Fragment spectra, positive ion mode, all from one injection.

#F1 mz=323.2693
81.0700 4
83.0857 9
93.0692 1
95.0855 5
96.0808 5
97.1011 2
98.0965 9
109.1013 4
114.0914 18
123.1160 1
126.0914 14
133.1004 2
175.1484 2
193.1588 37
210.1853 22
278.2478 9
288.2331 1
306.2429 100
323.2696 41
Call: Composition C19H35N2O2+; not identified further. Estimated probability 0.96. Elutes at 9.4 min.
Peak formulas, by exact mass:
  83.0857: C6H11+
  95.0855: C7H11+
  96.0808: C6H10N+
  98.0965: C6H12N+
  109.1013: C8H13+
  114.0914: C6H12NO+
  126.0914: C7H12NO+
  193.1588: C13H21O+
  210.1853: C13H24NO+
  278.2478: C18H32NO+
  306.2429: C19H32NO2+
  323.2696: C19H35N2O2+ precursor

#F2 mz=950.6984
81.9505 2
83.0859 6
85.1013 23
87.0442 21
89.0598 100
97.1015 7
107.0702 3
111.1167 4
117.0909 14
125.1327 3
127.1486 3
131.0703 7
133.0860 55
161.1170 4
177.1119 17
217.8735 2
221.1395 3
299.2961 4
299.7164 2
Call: Likely formula C47H96O17 ([M+NH4]+, ion C47H100NO17+). Class: Organooxygen compounds. Estimated probability 0.96. Elutes at 11.5 min.
Peak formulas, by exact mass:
  83.0859: C6H11+
  85.1013: C6H13+
  87.0442: C4H7O2+
  89.0598: C4H9O2+
  97.1015: C7H13+
  111.1167: C8H15+
  117.0909: C6H13O2+
  131.0703: C6H11O3+
  133.0860: C6H13O3+
  177.1119: C8H17O4+
Structure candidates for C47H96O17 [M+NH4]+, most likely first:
  29% CCCCCCCCCCCCCCCOCCOCCOCCOCCOCCOCCOCCOCCOCCOCCOCCOCCOCCOCCOCCOCCO
  71% something else

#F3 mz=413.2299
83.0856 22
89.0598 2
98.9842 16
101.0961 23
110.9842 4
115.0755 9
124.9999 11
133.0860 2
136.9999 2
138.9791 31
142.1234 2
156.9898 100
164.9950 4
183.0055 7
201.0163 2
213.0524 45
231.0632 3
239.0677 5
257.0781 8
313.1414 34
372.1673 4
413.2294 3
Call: Likely formula C18H37O8P ([M+H]+, ion C18H38O8P+). Estimated probability 0.95. Elutes at 10.4 min.
Peak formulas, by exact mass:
  83.0856: C6H11+
  98.9842: H4O4P+
  101.0961: C6H13O+
  110.9842: CH4O4P+
  115.0755: C6H11O2+
  124.9999: C2H6O4P+
  138.9791: C2H4O5P+
  156.9898: C2H6O6P+
  183.0055: C4H8O6P+
  213.0524: C6H14O6P+
  239.0677: C8H16O6P+
  257.0781: C8H18O7P+
  313.1414: C12H26O7P+
  413.2294: C18H38O8P+ precursor
Structure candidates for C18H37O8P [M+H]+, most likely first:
  17% CCCCOCCOP(=O)(OCCOCCCC)OCC(=O)OCCCC (in silico)
  83% something else

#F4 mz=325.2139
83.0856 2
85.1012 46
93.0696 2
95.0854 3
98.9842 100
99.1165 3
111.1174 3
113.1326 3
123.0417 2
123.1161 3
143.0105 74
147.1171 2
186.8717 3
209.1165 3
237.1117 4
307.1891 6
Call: Likely formula C15H33O5P ([M+H]+, ion C15H34O5P+). Estimated probability 0.94. Elutes at 9.8 min.
Peak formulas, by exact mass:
  85.1012: C6H13+
  98.9842: H4O4P+
  143.0105: C2H8O5P+
Structure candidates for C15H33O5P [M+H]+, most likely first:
  18% 2-hydroxyethyl tridecyl hydrogen phosphate, CCCCCCCCCCCCCOP(=O)(O)OCCO
  6% 2-tridecoxyethyl dihydrogen phosphate, CCCCCCCCCCCCCOCCOP(=O)(O)O
  76% something else

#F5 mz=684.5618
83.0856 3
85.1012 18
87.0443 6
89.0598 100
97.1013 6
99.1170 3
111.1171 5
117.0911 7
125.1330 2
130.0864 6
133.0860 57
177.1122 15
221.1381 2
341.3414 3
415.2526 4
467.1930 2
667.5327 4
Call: Composition C36H78NO10+; not identified further. Class: Organooxygen compounds. Estimated probability 0.99. Elutes at 12.6 min.
Peak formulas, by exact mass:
  85.1012: C6H13+
  87.0443: C4H7O2+
  97.1013: C7H13+
  111.1171: C8H15+
  117.0911: C6H13O2+

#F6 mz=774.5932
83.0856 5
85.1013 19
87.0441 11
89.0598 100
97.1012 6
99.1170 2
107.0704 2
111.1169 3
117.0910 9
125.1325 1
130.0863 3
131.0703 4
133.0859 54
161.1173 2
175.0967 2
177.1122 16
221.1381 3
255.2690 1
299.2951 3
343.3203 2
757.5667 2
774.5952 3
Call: Likely formula C39H80O13 ([M+NH4]+, ion C39H84NO13+). Class: Organooxygen compounds. Estimated probability 0.99. Elutes at 11.5 min.
Peak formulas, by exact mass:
  83.0856: C6H11+
  85.1013: C6H13+
  87.0441: C4H7O2+
  89.0598: C4H9O2+
  97.1012: C7H13+
  117.0910: C6H13O2+
  133.0859: C6H13O3+
  177.1122: C8H17O4+
  774.5952: C39H84NO13+ precursor
Structure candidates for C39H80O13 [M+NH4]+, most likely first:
  49% CCCCCCCCCCCCCCCOCCOCCOCCOCCOCCOCCOCCOCCOCCOCCOCCOCCO
  51% something else

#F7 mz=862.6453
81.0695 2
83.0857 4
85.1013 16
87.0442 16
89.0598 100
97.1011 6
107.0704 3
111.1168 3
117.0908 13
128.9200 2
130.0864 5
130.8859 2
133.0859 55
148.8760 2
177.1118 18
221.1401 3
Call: Likely formula C43H88O15 ([M+NH4]+, ion C43H92NO15+). Class: Organooxygen compounds. Estimated probability 0.95. Elutes at 11.5 min.
Peak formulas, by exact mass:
  85.1013: C6H13+
  87.0442: C4H7O2+
  89.0598: C4H9O2+
  97.1011: C7H13+
  117.0908: C6H13O2+
  133.0859: C6H13O3+
  177.1118: C8H17O4+
Structure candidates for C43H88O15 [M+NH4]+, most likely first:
  30% CCCCCCCCCCCCCCCOCCOCCOCCOCCOCCOCCOCCOCCOCCOCCOCCOCCOCCOCCO
  70% something else

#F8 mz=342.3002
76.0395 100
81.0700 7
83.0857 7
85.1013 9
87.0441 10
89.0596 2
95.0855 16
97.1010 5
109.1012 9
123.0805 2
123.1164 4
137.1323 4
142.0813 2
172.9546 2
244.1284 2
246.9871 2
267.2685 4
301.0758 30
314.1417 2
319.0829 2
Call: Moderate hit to N-Stearoylglycine, CCCCCCCCCCCCCCCCCC(=O)NCC(=O)O; C20H39NO3 as [M+H]+. The formula is firmer than the structure. The spectrum does not place double bonds or branches. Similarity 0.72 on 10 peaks. Elutes at 11.3 min.
Peak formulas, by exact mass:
  76.0395: C2H6NO2+
  81.0700: C6H9+
  83.0857: C6H11+
  85.1013: C6H13+
  95.0855: C7H11+
  97.1010: C7H13+
  109.1012: C8H13+
  123.0805: C8H11O+
  123.1164: C9H15+
  137.1323: C10H17+
  267.2685: C18H35O+

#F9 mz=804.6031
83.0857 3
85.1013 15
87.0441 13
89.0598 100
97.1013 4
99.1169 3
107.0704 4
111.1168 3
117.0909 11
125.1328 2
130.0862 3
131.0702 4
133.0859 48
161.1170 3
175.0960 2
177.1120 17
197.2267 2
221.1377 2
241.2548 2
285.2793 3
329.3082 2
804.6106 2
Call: Likely formula C40H82O14 ([M+NH4]+, ion C40H86NO14+). Class: Organooxygen compounds. Estimated probability 0.93. Elutes at 11.3 min.
Peak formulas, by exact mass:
  85.1013: C6H13+
  87.0441: C4H7O2+
  89.0598: C4H9O2+
  97.1013: C7H13+
  117.0909: C6H13O2+
  133.0859: C6H13O3+
  177.1120: C8H17O4+
  804.6106: C40H86NO14+ precursor
Structure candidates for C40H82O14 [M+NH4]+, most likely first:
  49% CCCCCCCCCCCCCCOCCOCCOCCOCCOCCOCCOCCOCCOCCOCCOCCOCCOCCO
  51% something else

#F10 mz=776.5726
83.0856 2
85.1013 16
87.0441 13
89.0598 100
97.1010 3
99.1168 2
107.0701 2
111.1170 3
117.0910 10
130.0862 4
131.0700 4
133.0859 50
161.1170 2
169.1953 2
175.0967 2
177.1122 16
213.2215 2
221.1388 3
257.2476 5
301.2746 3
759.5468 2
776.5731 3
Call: Likely formula C38H78O14 ([M+NH4]+, ion C38H82NO14+). Class: Organooxygen compounds. Estimated probability 0.91. Elutes at 10.8 min.
Peak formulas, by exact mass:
  85.1013: C6H13+
  87.0441: C4H7O2+
  89.0598: C4H9O2+
  117.0910: C6H13O2+
  133.0859: C6H13O3+
  177.1122: C8H17O4+
  257.2476: C16H33O2+
  776.5731: C38H82NO14+ precursor
Structure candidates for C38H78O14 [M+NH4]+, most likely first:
  30% CCCCCCCCCCCCOCCOCCOCCOCCOCCOCCOCCOCCOCCOCCOCCOCCOCCO
  70% something else

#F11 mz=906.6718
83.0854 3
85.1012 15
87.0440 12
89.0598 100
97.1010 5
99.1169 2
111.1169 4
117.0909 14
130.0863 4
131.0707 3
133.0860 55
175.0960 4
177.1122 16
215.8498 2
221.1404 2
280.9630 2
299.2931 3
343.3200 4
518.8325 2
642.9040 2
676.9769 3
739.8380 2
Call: Likely formula C45H92O16 ([M+NH4]+, ion C45H96NO16+). Estimated probability 0.92. Elutes at 11.5 min.
Peak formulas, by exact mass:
  85.1012: C6H13+
  87.0440: C4H7O2+
  89.0598: C4H9O2+
  97.1010: C7H13+
  111.1169: C8H15+
  117.0909: C6H13O2+
  133.0860: C6H13O3+
  175.0960: C8H15O4+
  177.1122: C8H17O4+
Structure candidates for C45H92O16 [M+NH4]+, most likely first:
  22% CCCCCCCCCCCCCCCOCCOCCOCCOCCOCCOCCOCCOCCOCCOCCOCCOCCOCCOCCOCCO
  78% something else

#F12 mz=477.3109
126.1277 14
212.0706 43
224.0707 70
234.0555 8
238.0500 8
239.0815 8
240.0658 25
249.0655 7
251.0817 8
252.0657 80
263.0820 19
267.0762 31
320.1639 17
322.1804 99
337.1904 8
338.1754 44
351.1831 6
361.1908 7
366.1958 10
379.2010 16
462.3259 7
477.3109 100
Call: Formula only (level 4): C30H40N2O3, [M+H]+. Elutes at 11.9 min.
Peak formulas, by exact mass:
  126.1277: C8H16N+
  212.0706: C13H10NO2+
  224.0707: C14H10NO2+
  234.0555: C15H8NO2+
  238.0500: C14H8NO3+
  239.0815: C14H11N2O2+
  240.0658: C14H10NO3+
  249.0655: C15H9N2O2+
  251.0817: C15H11N2O2+
  252.0657: C15H10NO3+
  263.0820: C16H11N2O2+
  267.0762: C15H11N2O3+
  320.1639: C21H22NO2+
  322.1804: C21H24NO2+
  337.1904: C21H25N2O2+
  338.1754: C21H24NO3+
  361.1908: C23H25N2O2+
  379.2010: C23H27N2O3+
  477.3109: C30H41N2O3+ precursor

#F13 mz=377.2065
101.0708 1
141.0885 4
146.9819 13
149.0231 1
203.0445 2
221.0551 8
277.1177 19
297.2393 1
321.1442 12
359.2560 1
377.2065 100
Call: Likely formula C16H35O6P ([M+Na]+, ion C16H35NaO6P+). Class: Organic phosphoric acids and derivatives. Estimated probability 0.99. Elutes at 10.4 min.
Peak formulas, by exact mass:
  141.0885: C6H14NaO2+
  146.9819: C2H5NaO4P+
  203.0445: C6H13NaO4P+
  221.0551: C6H15NaO5P+
  277.1177: C10H23NaO5P+
  297.2393: C16H34NaO3+
  321.1442: C12H27NaO6P+
  377.2065: C16H35NaO6P+ precursor
Structure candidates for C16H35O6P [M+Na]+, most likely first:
  22% CCCCOCCOP(=O)(OCCCC)OCCOCCCC (in silico)
  78% something else

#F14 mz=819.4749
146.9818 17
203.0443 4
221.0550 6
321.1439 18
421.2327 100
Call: Composition C36H78NaO14P2+; not identified further. Class: Organic phosphoric acids and derivatives. Estimated probability 0.99. Elutes at 10.5 min.
Peak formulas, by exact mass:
  221.0550: C6H15NaO5P+
  321.1439: C12H27NaO6P+
  421.2327: C18H39NaO7P+

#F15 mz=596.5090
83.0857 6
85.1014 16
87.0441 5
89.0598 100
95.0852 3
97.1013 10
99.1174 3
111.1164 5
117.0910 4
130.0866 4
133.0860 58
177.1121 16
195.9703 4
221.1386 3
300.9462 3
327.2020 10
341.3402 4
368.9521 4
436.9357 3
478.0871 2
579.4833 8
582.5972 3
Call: Likely formula C32H66O8 ([M+NH4]+, ion C32H70NO8+). Class: Organooxygen compounds. Estimated probability 0.95. Elutes at 12.6 min.
Peak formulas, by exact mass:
  83.0857: C6H11+
  85.1014: C6H13+
  87.0441: C4H7O2+
  97.1013: C7H13+
  111.1164: C8H15+
  117.0910: C6H13O2+
  327.2020: C14H31O8+
  579.4833: C32H67O8+
Structure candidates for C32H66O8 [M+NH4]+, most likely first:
  51% CCCCCCCCCCCCCCCCCCOCCOCCOCCOCCOCCOCCOCCO
  49% something else

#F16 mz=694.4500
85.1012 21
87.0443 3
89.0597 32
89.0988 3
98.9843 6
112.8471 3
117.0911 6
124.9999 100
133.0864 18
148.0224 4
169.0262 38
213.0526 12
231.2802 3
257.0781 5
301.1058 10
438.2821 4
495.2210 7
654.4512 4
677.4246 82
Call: Likely formula C31H65O13P ([M+NH4]+, ion C31H69NO13P+). Class: Organic phosphoric acids and derivatives. Estimated probability 0.95. Elutes at 10.3 min.
Peak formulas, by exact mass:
  85.1012: C6H13+
  89.0597: C4H9O2+
  98.9843: H4O4P+
  117.0911: C6H13O2+
  124.9999: C2H6O4P+
  133.0864: C6H13O3+
  169.0262: C4H10O5P+
  213.0526: C6H14O6P+
  257.0781: C8H18O7P+
  495.2210: C18H40O13P+
  677.4246: C31H66O13P+
Structure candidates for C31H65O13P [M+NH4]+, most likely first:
  30% CCCCCCCCCCCCCOCCOCCOCCOCCOCCOCCOCCOCCOCCOP(=O)(O)O
  70% something else

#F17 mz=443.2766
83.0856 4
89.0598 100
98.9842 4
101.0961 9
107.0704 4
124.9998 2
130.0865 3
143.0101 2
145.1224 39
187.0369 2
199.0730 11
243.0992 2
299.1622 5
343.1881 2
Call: Likely formula C20H43O8P ([M+H]+, ion C20H44O8P+). Class: Organic phosphoric acids and derivatives. Estimated probability 0.97. Elutes at 10.4 min.
Peak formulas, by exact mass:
  83.0856: C6H11+
  89.0598: C4H9O2+
  101.0961: C6H13O+
  145.1224: C8H17O2+
  199.0730: C6H16O5P+
  299.1622: C12H28O6P+
Structure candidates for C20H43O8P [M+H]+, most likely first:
  9% CCCCOCCOCCOP(=O)(OCCOCCCC)OCCOCCCC (in silico)
  8% CCCCOCCOCCOP(=O)(OCCCC)OCCOCCOCCCC (in silico)
  83% something else

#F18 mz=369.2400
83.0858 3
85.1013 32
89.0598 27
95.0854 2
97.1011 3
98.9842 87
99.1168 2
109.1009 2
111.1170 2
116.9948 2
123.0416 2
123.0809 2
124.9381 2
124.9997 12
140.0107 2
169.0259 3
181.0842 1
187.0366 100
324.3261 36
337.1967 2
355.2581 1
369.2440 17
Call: Likely formula C17H37O6P ([M+H]+, ion C17H38O6P+). Class: Organic phosphoric acids and derivatives. Estimated probability 0.90. Elutes at 10.0 min.
Peak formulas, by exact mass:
  85.1013: C6H13+
  89.0598: C4H9O2+
  98.9842: H4O4P+
  124.9997: C2H6O4P+
  187.0366: C4H12O6P+
  369.2440: C17H38O6P+ precursor
Structure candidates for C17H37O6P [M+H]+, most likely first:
  23% 2-(2-tridecoxyethoxy)ethyl dihydrogen phosphate, CCCCCCCCCCCCCOCCOCCOP(=O)(O)O
  13% 2-[2-(11-methyldodecoxy)ethoxy]ethyl dihydrogen phosphate, CC(C)CCCCCCCCCCOCCOCCOP(=O)(O)O
  64% something else

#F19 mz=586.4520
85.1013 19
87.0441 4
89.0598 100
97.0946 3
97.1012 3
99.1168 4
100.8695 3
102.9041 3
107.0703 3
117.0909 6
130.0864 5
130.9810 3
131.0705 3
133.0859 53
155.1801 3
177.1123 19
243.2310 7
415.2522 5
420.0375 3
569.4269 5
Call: Composition C29H64NO10+; not identified further. Class: Organooxygen compounds. Estimated probability 1.00. Elutes at 10.6 min.
Peak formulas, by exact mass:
  85.1013: C6H13+
  89.0598: C4H9O2+
  117.0909: C6H13O2+
  133.0859: C6H13O3+
  177.1123: C8H17O4+
  243.2310: C15H31O2+
  569.4269: C29H61O10+

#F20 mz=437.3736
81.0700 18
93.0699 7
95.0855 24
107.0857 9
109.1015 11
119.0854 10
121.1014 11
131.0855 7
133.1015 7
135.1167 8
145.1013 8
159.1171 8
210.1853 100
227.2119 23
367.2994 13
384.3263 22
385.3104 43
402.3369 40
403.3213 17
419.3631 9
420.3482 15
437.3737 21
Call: Composition C26H49N2O3+; not identified further. Estimated probability 0.93. Elutes at 10.3 min.
Peak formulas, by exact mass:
  81.0700: C6H9+
  93.0699: C7H9+
  95.0855: C7H11+
  107.0857: C8H11+
  109.1015: C8H13+
  119.0854: C9H11+
  121.1014: C9H13+
  131.0855: C10H11+
  133.1015: C10H13+
  135.1167: C10H15+
  145.1013: C11H13+
  159.1171: C12H15+
  210.1853: C13H24NO+
  227.2119: C13H27N2O+
  384.3263: C26H42NO+
  402.3369: C26H44NO2+
  419.3631: C26H47N2O2+
  420.3482: C26H46NO3+
  437.3737: C26H49N2O3+ precursor

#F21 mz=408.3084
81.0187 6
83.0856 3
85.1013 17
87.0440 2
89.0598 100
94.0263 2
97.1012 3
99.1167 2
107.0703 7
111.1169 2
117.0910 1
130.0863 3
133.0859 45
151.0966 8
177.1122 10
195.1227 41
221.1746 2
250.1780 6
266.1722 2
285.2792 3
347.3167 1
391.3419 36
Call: Likely formula C22H43NO4 ([M+Na]+, ion C22H43NNaO4+). Estimated probability 0.75. Elutes at 11.4 min.
Peak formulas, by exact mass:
  81.0187: CH5O4+
  85.1013: C6H13+
  107.0703: C4H11O3+
  151.0966: C6H15O4+
  250.1780: C13H25NNaO2+

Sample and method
Source given for the study: environmental samples
MS platform: Q Exactive
Study design: Dissolved organic matter was collected from the Eastern Tropical North Pacific oxygen minimum zone on cruises, plus Station M and GOSHIP samples. The design covers depth profiles, OMZ, oxycline and surface waters, and incubation experiments.
Preparation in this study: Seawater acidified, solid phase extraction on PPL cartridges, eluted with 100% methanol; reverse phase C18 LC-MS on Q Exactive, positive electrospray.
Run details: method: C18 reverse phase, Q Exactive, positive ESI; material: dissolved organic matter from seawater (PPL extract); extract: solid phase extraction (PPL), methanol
Title: Lab ETNP 2017 and 2018
Tags: DOM, marine metabolomes
